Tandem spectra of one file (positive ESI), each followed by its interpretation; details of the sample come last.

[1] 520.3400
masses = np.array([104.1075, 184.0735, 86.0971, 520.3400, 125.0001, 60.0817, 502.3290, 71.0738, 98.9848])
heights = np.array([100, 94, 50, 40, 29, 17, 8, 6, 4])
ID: Fragments are those of a lysophosphatidylcholine. Mass fits LPC 18:2, C26H50NO7P, as [M+H]+. Collision energy 27.5.
Assigned peaks: 60.0817 = C3H10N+ | 86.0971 = C5H12N+ | 104.1075 = C5H14NO+ | 125.0001 = C2H6O4P+ | 184.0735 = C5H15NO4P+ | 502.3290 = C26H49NO6P+ (H2O lost) | 520.3400 = C26H51NO7P+ (precursor)

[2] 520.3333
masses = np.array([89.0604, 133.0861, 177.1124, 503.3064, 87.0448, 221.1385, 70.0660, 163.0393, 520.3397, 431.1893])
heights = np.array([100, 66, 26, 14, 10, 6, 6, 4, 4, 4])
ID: Ion formula C22H50NO12+; adduct and structure open. Class: Organooxygen compounds. (p = 0.98). Collision energy 27.5.
Assigned peaks: 87.0448 = C4H7O2+ | 89.0604 = C4H9O2+ | 133.0861 = C6H13O3+ | 163.0393 = C9H7O3+ | 177.1124 = C8H17O4+ | 221.1385 = C10H21O5+ | 503.3064 = C22H47O12+ (NH3 lost) | 520.3397 = C22H50NO12+ (precursor)

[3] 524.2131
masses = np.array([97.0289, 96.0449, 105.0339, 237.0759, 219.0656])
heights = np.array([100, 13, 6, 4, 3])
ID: Likely formula C25H30O11 ([M+NH4]+, ion C25H34NO11+). Class: Organooxygen compounds. (p = 0.98). Collision energy 27.5.
Possible structures for C25H30O11 [M+NH4]+ (probability): O=C(OCC1(O)COC(OC2C(OCc3ccccc3)OC(CO)C(O)C2O)C1O)c1ccccc1 (0.15) | O=C(OCC1(O)COC(OC2C(O)C(CO)OC(OCc3ccccc3)C2O)C1O)c1ccccc1 (0.08) | something else (0.77)
Assigned peaks: 97.0289 = C5H5O2+ | 105.0339 = C7H5O+

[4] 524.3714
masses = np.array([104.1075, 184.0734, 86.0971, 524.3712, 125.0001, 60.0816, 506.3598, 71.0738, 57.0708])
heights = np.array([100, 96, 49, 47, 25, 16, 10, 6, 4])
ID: [M+H]+ of LPC 18:0, C26H54NO7P (rule-based lipid annotation). Collision energy 27.5.
Assigned peaks: 60.0816 = C3H10N+ | 86.0971 = C5H12N+ | 104.1075 = C5H14NO+ | 125.0001 = C2H6O4P+ | 184.0734 = C5H15NO4P+ | 506.3598 = C26H53NO6P+ (H2O lost) | 524.3712 = C26H55NO7P+ (precursor)

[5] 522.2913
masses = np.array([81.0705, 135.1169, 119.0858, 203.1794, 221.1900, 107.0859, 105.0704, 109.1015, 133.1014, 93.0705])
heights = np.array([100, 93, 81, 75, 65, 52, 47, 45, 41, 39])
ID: Likely formula C24H40O11 ([M+NH4]+, ion C24H44NO11+). (p = 0.93). Collision energy 27.5.
Assigned peaks: 81.0705 = C6H9+ | 93.0705 = C7H9+ | 105.0704 = C8H9+ | 107.0859 = C8H11+ | 109.1015 = C8H13+ | 119.0858 = C9H11+ | 133.1014 = C10H13+ | 135.1169 = C10H15+ | 203.1794 = C15H23+ | 221.1900 = C15H25O+

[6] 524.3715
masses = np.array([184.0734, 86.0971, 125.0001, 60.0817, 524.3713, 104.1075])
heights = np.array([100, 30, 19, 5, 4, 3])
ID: [M+H]+ of LPC 18:0, C26H54NO7P (rule-based lipid annotation). Collision energy 27.5.
Assigned peaks: 60.0817 = C3H10N+ | 86.0971 = C5H12N+ | 125.0001 = C2H6O4P+ | 184.0734 = C5H15NO4P+ | 524.3713 = C26H55NO7P+ (precursor)

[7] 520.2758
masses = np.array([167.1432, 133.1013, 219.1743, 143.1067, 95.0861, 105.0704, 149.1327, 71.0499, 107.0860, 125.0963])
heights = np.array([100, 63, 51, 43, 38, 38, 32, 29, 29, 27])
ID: Likely formula C24H38O11 ([M+NH4]+, ion C24H42NO11+). (p = 0.97). Collision energy 27.5.
Assigned peaks: 71.0499 = C4H7O+ | 95.0861 = C7H11+ | 105.0704 = C8H9+ | 107.0860 = C8H11+ | 125.0963 = C8H13O+ | 133.1013 = C10H13+ | 143.1067 = C8H15O2+ | 149.1327 = C11H17+ | 167.1432 = C11H19O+ | 219.1743 = C15H23O+

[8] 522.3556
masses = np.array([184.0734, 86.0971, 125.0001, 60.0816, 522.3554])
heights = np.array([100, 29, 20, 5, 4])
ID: Level 3: LPC 18:1 | C26H52NO7P | [M+H]+. Collision energy 27.5.
Assigned peaks: 60.0816 = C3H10N+ | 86.0971 = C5H12N+ | 125.0001 = C2H6O4P+ | 184.0734 = C5H15NO4P+ | 522.3554 = C26H53NO7P+ (precursor)

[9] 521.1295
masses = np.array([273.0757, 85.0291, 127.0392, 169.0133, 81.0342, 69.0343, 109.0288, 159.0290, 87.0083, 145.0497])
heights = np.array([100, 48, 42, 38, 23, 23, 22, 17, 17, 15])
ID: Likely formula C24H24O13 ([M+H]+, ion C24H25O13+). Class: Flavonoids. (p = 0.96). Collision energy 27.5.
Assigned peaks: 69.0343 = C4H5O+ | 81.0342 = C5H5O+ | 85.0291 = C4H5O2+ | 87.0083 = C3H3O3+ | 109.0288 = C6H5O2+ | 127.0392 = C6H7O3+ | 145.0497 = C6H9O4+ | 159.0290 = C6H7O5+ | 169.0133 = C7H5O5+ | 273.0757 = C15H13O5+

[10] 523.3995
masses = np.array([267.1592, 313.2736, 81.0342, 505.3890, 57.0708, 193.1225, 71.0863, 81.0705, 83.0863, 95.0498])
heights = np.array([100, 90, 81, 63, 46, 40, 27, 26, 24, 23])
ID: Likely formula C31H54O6 ([M+H]+, ion C31H55O6+). (p = 0.82). Collision energy 27.5.
Assigned peaks: 57.0708 = C4H9+ | 71.0863 = C5H11+ | 81.0342 = C5H5O+ | 81.0705 = C6H9+ | 83.0863 = C6H11+ | 95.0498 = C6H7O+ | 193.1225 = C12H17O2+ | 267.1592 = C15H23O4+ | 313.2736 = C19H37O3+ | 505.3890 = C31H53O5+ (H2O lost)

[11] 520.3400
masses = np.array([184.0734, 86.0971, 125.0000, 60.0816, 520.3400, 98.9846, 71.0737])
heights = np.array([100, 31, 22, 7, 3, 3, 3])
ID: lysophosphatidylcholine; LPC 18:2; C26H50NO7P; [M+H]+. Collision energy 27.5.
Assigned peaks: 60.0816 = C3H10N+ | 86.0971 = C5H12N+ | 125.0000 = C2H6O4P+ | 184.0734 = C5H15NO4P+ | 520.3400 = C26H51NO7P+ (precursor)

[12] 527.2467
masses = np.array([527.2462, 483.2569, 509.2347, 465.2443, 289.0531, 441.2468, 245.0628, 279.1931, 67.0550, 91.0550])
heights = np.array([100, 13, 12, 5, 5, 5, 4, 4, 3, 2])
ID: Ion formula C24H40NaO11+; adduct and structure open. (p = 0.91). Collision energy 27.5.
Assigned peaks: 67.0550 = C5H7+ | 91.0550 = C7H7+ | 245.0628 = C8H14NaO7+ | 279.1931 = C15H28NaO3+ | 289.0531 = C9H14NaO9+ | 441.2468 = C21H38NaO8+ (C3H2O3 lost) | 483.2569 = C23H40NaO9+ (CO2 lost) | 527.2462 = C24H40NaO11+ (precursor)

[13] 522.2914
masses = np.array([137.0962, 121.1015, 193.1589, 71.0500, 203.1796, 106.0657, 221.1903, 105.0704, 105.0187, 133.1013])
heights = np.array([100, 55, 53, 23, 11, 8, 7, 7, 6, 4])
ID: Likely formula C24H40O11 ([M+NH4]+, ion C24H44NO11+). Class: Fatty Acyls. (p = 0.96). Collision energy 27.5.
Assigned peaks: 71.0500 = C4H7O+ | 105.0187 = C3H5O4+ | 105.0704 = C8H9+ | 121.1015 = C9H13+ | 133.1013 = C10H13+ | 137.0962 = C9H13O+ | 193.1589 = C13H21O+ | 203.1796 = C15H23+ | 221.1903 = C15H25O+

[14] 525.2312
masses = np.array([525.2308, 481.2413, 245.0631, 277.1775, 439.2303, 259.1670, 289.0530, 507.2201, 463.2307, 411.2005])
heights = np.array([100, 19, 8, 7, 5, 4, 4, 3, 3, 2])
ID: Likely formula C24H38O11 ([M+Na]+, ion C24H38NaO11+). (p = 0.98). Collision energy 27.5.
Assigned peaks: 245.0631 = C8H14NaO7+ | 259.1670 = C15H24NaO2+ | 277.1775 = C15H26NaO3+ | 289.0530 = C9H14NaO9+ | 411.2005 = C19H32NaO8+ | 439.2303 = C21H36NaO8+ (C3H2O3 lost) | 463.2307 = C23H36NaO8+ (CH2O3 lost) | 481.2413 = C23H38NaO9+ (CO2 lost) | 507.2201 = C24H36NaO10+ (H2O lost) | 525.2308 = C24H38NaO11+ (precursor)

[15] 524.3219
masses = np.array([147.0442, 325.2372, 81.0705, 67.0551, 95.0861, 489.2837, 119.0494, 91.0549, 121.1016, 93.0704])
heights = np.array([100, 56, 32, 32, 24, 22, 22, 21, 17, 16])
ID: Likely formula C28H42O8 ([M+NH4]+, ion C28H46NO8+). (p = 0.99). Collision energy 27.5.
Assigned peaks: 67.0551 = C5H7+ | 81.0705 = C6H9+ | 91.0549 = C7H7+ | 93.0704 = C7H9+ | 95.0861 = C7H11+ | 119.0494 = C8H7O+ | 121.1016 = C9H13+ | 147.0442 = C9H7O2+ | 325.2372 = C19H33O4+

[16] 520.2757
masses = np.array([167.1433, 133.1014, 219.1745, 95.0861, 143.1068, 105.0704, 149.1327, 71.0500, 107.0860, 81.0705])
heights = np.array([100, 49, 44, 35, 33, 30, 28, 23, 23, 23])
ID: Likely formula C24H38O11 ([M+NH4]+, ion C24H42NO11+). (p = 0.97). Collision energy 27.5.
Assigned peaks: 71.0500 = C4H7O+ | 81.0705 = C6H9+ | 95.0861 = C7H11+ | 105.0704 = C8H9+ | 107.0860 = C8H11+ | 133.1014 = C10H13+ | 143.1068 = C8H15O2+ | 149.1327 = C11H17+ | 167.1433 = C11H19O+ | 219.1745 = C15H23O+

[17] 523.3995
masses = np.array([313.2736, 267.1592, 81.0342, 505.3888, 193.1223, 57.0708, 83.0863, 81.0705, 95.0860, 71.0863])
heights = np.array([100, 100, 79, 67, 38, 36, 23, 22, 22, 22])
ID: Likely formula C31H54O6 ([M+H]+, ion C31H55O6+). (p = 0.82). Collision energy 27.5.
Assigned peaks: 57.0708 = C4H9+ | 71.0863 = C5H11+ | 81.0342 = C5H5O+ | 81.0705 = C6H9+ | 83.0863 = C6H11+ | 95.0860 = C7H11+ | 193.1223 = C12H17O2+ | 267.1592 = C15H23O4+ | 313.2736 = C19H37O3+ | 505.3888 = C31H53O5+ (H2O lost)

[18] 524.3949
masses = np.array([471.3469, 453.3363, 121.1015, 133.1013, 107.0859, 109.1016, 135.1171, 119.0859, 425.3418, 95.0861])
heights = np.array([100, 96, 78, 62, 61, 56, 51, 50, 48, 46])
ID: Ion formula C30H54NO6+; adduct and structure open. (p = 1.00). Collision energy 27.5.
Assigned peaks: 95.0861 = C7H11+ | 107.0859 = C8H11+ | 109.1016 = C8H13+ | 119.0859 = C9H11+ | 121.1015 = C9H13+ | 133.1013 = C10H13+ | 135.1171 = C10H15+ | 425.3418 = C29H45O2+ (CH9NO4 lost) | 453.3363 = C30H45O3+ (H9NO3 lost) | 471.3469 = C30H47O4+ (2 H2O + NH3 lost)

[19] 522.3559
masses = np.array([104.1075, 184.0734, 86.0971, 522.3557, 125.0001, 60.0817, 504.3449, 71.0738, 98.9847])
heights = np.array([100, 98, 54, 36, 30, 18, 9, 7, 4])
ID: Fragments are those of a lysophosphatidylcholine. Mass fits LPC 18:1, C26H52NO7P, as [M+H]+. Collision energy 27.5.
Assigned peaks: 60.0817 = C3H10N+ | 86.0971 = C5H12N+ | 98.9847 = H4O4P+ | 104.1075 = C5H14NO+ | 125.0001 = C2H6O4P+ | 184.0734 = C5H15NO4P+ | 504.3449 = C26H51NO6P+ (H2O lost) | 522.3557 = C26H53NO7P+ (precursor)

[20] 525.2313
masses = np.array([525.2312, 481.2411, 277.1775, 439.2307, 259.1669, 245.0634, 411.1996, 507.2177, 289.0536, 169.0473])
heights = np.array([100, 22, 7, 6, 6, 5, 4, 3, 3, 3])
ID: Likely formula C24H38O11 ([M+Na]+, ion C24H38NaO11+). (p = 0.98). Collision energy 27.5.
Assigned peaks: 169.0473 = C6H10NaO4+ | 245.0634 = C8H14NaO7+ | 259.1669 = C15H24NaO2+ | 277.1775 = C15H26NaO3+ | 289.0536 = C9H14NaO9+ | 411.1996 = C19H32NaO8+ | 439.2307 = C21H36NaO8+ (C3H2O3 lost) | 481.2411 = C23H38NaO9+ (CO2 lost) | 525.2312 = C24H38NaO11+ (precursor)

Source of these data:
Species named by the depositors: Coffea arabica
Instrument: Q Exactive
Title: Reference metabolome of Coffea arabica, several tissues, redundant spectra removed
